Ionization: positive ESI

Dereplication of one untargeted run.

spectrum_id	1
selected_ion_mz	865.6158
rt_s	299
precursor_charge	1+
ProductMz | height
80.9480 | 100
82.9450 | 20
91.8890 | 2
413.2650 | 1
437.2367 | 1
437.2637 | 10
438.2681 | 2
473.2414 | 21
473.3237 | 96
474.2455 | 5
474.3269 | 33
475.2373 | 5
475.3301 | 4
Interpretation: Unknown.

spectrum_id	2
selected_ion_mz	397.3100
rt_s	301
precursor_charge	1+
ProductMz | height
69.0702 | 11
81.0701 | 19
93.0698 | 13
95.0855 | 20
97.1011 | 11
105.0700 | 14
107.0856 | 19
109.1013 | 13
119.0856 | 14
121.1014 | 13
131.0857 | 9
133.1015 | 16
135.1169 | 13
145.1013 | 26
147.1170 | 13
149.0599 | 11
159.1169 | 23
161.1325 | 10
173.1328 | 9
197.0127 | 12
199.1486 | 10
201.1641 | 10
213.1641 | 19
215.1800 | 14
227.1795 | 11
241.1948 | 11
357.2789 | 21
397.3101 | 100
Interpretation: The ion is C27H41O2+. Class: Steroids and steroid derivatives. Estimated probability 1.00.
Fragment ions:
- 69.0702: C5H9+
- 81.0701: C6H9+
- 93.0698: C7H9+
- 95.0855: C7H11+
- 97.1011: C7H13+
- 105.0700: C8H9+
- 107.0856: C8H11+
- 109.1013: C8H13+
- 119.0856: C9H11+
- 121.1014: C9H13+
- 131.0857: C10H11+
- 133.1015: C10H13+
- 135.1169: C10H15+
- 145.1013: C11H13+
- 147.1170: C11H15+
- 149.0599: C9H9O2+
- 159.1169: C12H15+
- 161.1325: C12H17+
- 173.1328: C13H17+
- 199.1486: C15H19+
- 201.1641: C15H21+
- 213.1641: C16H21+
- 215.1800: C16H23+
- 227.1795: C17H23+
- 241.1948: C18H25+
- 357.2789: C24H37O2+ loss of C3H4
- 397.3101: C27H41O2+ precursor

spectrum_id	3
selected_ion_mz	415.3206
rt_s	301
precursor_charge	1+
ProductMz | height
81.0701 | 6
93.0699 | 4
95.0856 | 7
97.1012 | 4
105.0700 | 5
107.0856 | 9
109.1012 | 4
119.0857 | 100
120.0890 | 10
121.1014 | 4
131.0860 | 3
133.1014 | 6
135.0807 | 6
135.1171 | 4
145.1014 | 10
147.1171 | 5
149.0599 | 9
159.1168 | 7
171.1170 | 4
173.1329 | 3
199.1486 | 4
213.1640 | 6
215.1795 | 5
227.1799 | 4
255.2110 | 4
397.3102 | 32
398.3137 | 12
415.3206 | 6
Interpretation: The ion is C27H43O3+. Estimated probability 1.00.
Fragment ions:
- 81.0701: C6H9+
- 95.0856: C7H11+
- 97.1012: C7H13+
- 105.0700: C8H9+
- 107.0856: C8H11+
- 109.1012: C8H13+
- 119.0857: C9H11+
- 121.1014: C9H13+
- 133.1014: C10H13+
- 135.0807: C9H11O+
- 135.1171: C10H15+
- 145.1014: C11H13+
- 147.1171: C11H15+
- 149.0599: C9H9O2+
- 159.1168: C12H15+
- 213.1640: C16H21+
- 215.1795: C16H23+
- 397.3102: C27H41O2+ loss of H2O
- 415.3206: C27H43O3+ precursor

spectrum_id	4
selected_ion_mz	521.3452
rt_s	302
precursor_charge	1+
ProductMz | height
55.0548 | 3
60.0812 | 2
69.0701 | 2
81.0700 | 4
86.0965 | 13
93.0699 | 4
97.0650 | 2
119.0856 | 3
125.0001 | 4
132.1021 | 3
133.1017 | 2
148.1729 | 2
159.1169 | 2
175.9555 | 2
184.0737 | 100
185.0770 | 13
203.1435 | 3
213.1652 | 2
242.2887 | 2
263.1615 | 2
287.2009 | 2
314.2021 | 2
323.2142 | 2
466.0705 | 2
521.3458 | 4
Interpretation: No annotation.

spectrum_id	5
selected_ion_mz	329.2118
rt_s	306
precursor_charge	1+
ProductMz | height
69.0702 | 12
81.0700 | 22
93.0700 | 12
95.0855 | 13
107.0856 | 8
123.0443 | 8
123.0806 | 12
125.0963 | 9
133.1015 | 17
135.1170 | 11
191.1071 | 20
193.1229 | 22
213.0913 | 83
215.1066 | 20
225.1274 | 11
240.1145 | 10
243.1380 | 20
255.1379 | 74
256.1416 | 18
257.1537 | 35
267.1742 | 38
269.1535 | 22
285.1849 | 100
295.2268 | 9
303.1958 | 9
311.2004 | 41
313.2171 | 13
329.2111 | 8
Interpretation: The ion is C21H29O3+. Estimated probability 0.98.
Fragment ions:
- 69.0702: C5H9+
- 81.0700: C6H9+
- 93.0700: C7H9+
- 95.0855: C7H11+
- 107.0856: C8H11+
- 123.0443: C7H7O2+
- 123.0806: C8H11O+
- 125.0963: C8H13O+
- 133.1015: C10H13+
- 135.1170: C10H15+
- 191.1071: C12H15O2+
- 193.1229: C12H17O2+
- 213.0913: C14H13O2+
- 215.1066: C14H15O2+
- 225.1274: C16H17O+
- 240.1145: C16H16O2+•
- 243.1380: C16H19O2+ loss of C5H10O
- 255.1379: C17H19O2+ loss of C4H10O
- 257.1537: C17H21O2+ loss of C4H8O
- 267.1742: C19H23O+ loss of C2H6O2
- 269.1535: C18H21O2+ loss of C3H8O
- 285.1849: C19H25O2+ loss of C2H4O
- 303.1958: C19H27O3+ loss of C2H2
- 311.2004: C21H27O2+ loss of H2O
- 329.2111: C21H29O3+ precursor

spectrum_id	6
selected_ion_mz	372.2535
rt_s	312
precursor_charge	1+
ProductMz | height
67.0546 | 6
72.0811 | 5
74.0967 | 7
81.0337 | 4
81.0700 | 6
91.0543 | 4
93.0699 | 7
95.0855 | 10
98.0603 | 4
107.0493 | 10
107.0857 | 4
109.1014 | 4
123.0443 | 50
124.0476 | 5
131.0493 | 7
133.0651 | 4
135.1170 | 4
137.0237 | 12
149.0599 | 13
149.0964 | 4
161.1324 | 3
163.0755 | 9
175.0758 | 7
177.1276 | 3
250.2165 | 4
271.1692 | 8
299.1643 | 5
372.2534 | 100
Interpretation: Likely formula C23H33NO3 ([M+H]+, ion C23H34NO3+). Class: Phenols. Estimated probability 0.98.
Fragment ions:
- 67.0546: C5H7+
- 72.0811: C4H10N+
- 74.0967: C4H12N+
- 81.0337: C5H5O+
- 81.0700: C6H9+
- 91.0543: C7H7+
- 93.0699: C7H9+
- 95.0855: C7H11+
- 98.0603: C5H8NO+
- 107.0493: C7H7O+
- 107.0857: C8H11+
- 109.1014: C8H13+
- 123.0443: C7H7O2+
- 131.0493: C9H7O+
- 133.0651: C9H9O+
- 135.1170: C10H15+
- 137.0237: C7H5O3+
- 149.0599: C9H9O2+
- 149.0964: C10H13O+
- 161.1324: C12H17+
- 163.0755: C10H11O2+
- 175.0758: C11H11O2+
- 177.1276: C12H17O+
- 250.2165: C16H28NO+
- 271.1692: C18H23O2+
- 299.1643: C19H23O3+ loss of C4H11N
- 372.2534: C23H34NO3+ precursor
Structure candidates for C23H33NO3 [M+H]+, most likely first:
- 18% CC(C)CNC(=O)C=CC=CCCCCCCC=Cc1ccc(O)c(O)c1 (in silico)
- 3% CC(C)CNC(=O)C=CCCCCCCCC=Cc1ccc2c(c1)OCO2
- 79% none of these

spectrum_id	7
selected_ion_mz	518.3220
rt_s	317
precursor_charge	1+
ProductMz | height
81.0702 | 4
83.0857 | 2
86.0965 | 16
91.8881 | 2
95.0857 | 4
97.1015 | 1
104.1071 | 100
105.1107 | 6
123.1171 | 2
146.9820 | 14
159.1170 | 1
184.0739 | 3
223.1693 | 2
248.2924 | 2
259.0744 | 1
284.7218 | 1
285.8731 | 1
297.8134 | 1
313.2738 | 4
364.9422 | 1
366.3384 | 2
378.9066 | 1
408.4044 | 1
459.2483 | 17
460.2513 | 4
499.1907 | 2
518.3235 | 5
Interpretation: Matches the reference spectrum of LPC 16:0: C24H50NO7P, ion [M+Na]+. Branching and the place of the chain on the backbone are not determined. Belongs to lysophosphatidylcholine.
Fragment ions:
- 86.0965: C5H12N+
- 95.0857: C7H11+
- 104.1071: C5H14NO+
- 146.9820: C2H5NaO4P+
- 313.2738: C19H37O3+
- 459.2483: C21H41NaO7P+ loss of C3H9N
- 518.3235: C24H50NNaO7P+ precursor

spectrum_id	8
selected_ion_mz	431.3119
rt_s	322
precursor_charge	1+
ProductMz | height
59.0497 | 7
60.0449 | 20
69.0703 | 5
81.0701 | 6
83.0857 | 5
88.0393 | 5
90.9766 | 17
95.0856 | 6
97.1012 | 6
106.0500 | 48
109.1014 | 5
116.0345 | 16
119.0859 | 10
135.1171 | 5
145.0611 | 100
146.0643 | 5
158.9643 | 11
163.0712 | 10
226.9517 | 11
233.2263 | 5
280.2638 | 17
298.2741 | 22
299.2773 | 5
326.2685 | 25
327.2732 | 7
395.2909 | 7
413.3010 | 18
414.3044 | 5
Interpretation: Likely formula C22H42N2O6 ([M+H]+, ion C22H43N2O6+). Estimated probability 0.98.
Fragment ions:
- 59.0497: C3H7O+
- 60.0449: C2H6NO+
- 69.0703: C5H9+
- 81.0701: C6H9+
- 83.0857: C6H11+
- 88.0393: C3H6NO2+
- 95.0856: C7H11+
- 97.1012: C7H13+
- 106.0500: C3H8NO3+
- 109.1014: C8H13+
- 116.0345: C4H6NO3+
- 119.0859: C9H11+
- 135.1171: C10H15+
- 145.0611: C5H9N2O3+
- 163.0712: C5H11N2O4+
- 233.2263: C17H29+
- 280.2638: C18H34NO+
- 298.2741: C18H36NO2+
- 326.2685: C19H36NO3+
- 395.2909: C22H39N2O4+ loss of 2 H2O
- 413.3010: C22H41N2O5+ loss of H2O
Structure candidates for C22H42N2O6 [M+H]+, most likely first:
- 30% N-3-hydroxy-13-methyl-hexadecanoyl glycyl-serine, CC(C)CCCCCCCCCCCC(O)CC(=O)NCC(=O)NC(CO)C(=O)O
- 3% CCCCCCCCCCCCCCC(O)CC(=O)NCC(=O)NC(CO)C(=O)O (in silico)
- 3% CCCC(C)CCCCCCCCCC(O)CC(=O)NCC(=O)NC(CO)C(=O)O
- 64% none of these

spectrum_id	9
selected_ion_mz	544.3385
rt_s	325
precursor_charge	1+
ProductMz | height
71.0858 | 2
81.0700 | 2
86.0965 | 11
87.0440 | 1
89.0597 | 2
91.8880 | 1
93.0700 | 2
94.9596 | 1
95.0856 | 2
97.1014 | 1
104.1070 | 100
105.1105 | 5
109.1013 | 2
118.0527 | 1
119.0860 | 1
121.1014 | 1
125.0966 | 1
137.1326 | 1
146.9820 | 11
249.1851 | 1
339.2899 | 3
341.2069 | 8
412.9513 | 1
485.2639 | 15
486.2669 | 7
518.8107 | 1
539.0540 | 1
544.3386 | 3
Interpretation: [M+Na]+ of C26H52NO7P. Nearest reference: LPC 18:1; the fit is partial.
Fragment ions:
- 81.0700: C6H9+
- 86.0965: C5H12N+
- 95.0856: C7H11+
- 97.1014: C7H13+
- 104.1070: C5H14NO+
- 109.1013: C8H13+
- 146.9820: C2H5NaO4P+
- 339.2899: C21H39O3+
- 485.2639: C23H43NaO7P+ loss of C3H9N
- 544.3386: C26H52NNaO7P+ precursor

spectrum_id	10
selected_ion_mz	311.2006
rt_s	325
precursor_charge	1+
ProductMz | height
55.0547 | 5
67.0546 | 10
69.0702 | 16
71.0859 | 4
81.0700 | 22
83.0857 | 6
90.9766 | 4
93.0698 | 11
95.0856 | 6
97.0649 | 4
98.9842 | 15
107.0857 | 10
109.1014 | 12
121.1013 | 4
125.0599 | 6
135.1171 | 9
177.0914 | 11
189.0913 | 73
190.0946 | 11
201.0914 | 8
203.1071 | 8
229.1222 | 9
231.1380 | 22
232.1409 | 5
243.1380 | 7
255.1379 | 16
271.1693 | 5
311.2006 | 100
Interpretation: Likely formula C21H26O2 ([M+H]+, ion C21H27O2+). Estimated probability 0.75.
Fragment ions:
- 55.0547: C4H7+
- 67.0546: C5H7+
- 69.0702: C5H9+
- 71.0859: C5H11+
- 81.0700: C6H9+
- 83.0857: C6H11+
- 93.0698: C7H9+
- 95.0856: C7H11+
- 97.0649: C6H9O+
- 107.0857: C8H11+
- 109.1014: C8H13+
- 121.1013: C9H13+
- 125.0599: C7H9O2+
- 135.1171: C10H15+
- 177.0914: C11H13O2+
- 189.0913: C12H13O2+
- 201.0914: C13H13O2+
- 203.1071: C13H15O2+
- 229.1222: C15H17O2+ loss of C6H10
- 231.1380: C15H19O2+ loss of C6H8
- 243.1380: C16H19O2+ loss of C5H8
- 255.1379: C17H19O2+ loss of C4H8
- 271.1693: C18H23O2+ loss of C3H4
- 311.2006: C21H27O2+ precursor
Structure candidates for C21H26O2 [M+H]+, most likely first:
- 15% C#CCCCc1cc(O)c(C2C=C(C)CCC2C(=C)C)c(O)c1
- 4% C=C(C)C1CCC(C)=CC1c1c(O)cc(C2=CCCC2)cc1O (in silico)
- 81% none of these

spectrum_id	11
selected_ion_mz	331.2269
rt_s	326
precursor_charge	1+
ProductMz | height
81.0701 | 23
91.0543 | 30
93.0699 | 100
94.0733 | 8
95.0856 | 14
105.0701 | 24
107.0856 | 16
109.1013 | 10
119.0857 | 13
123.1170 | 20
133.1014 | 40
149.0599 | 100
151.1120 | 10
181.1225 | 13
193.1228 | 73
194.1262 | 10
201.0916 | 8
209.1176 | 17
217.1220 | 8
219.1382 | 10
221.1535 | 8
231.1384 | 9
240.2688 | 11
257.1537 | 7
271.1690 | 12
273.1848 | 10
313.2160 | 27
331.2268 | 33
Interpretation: The ion is C21H31O3+. Estimated probability 1.00.
Fragment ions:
- 81.0701: C6H9+
- 91.0543: C7H7+
- 93.0699: C7H9+
- 95.0856: C7H11+
- 105.0701: C8H9+
- 107.0856: C8H11+
- 109.1013: C8H13+
- 119.0857: C9H11+
- 123.1170: C9H15+
- 133.1014: C10H13+
- 149.0599: C9H9O2+
- 151.1120: C10H15O+
- 181.1225: C11H17O2+
- 193.1228: C12H17O2+
- 201.0916: C13H13O2+
- 209.1176: C12H17O3+
- 217.1220: C14H17O2+
- 219.1382: C14H19O2+
- 221.1535: C14H21O2+
- 231.1384: C15H19O2+
- 257.1537: C17H21O2+ loss of C4H10O
- 271.1690: C18H23O2+ loss of C3H8O
- 273.1848: C18H25O2+ loss of C3H6O
- 313.2160: C21H29O2+ loss of H2O
- 331.2268: C21H31O3+ precursor

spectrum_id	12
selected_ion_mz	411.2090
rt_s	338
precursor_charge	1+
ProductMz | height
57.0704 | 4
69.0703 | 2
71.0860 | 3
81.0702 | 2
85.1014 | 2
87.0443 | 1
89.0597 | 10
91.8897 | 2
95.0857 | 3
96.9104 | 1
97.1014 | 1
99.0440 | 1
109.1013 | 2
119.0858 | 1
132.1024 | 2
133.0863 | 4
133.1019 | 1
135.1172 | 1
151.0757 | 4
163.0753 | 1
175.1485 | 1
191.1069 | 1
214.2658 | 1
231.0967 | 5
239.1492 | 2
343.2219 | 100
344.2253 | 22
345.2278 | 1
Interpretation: No annotation.
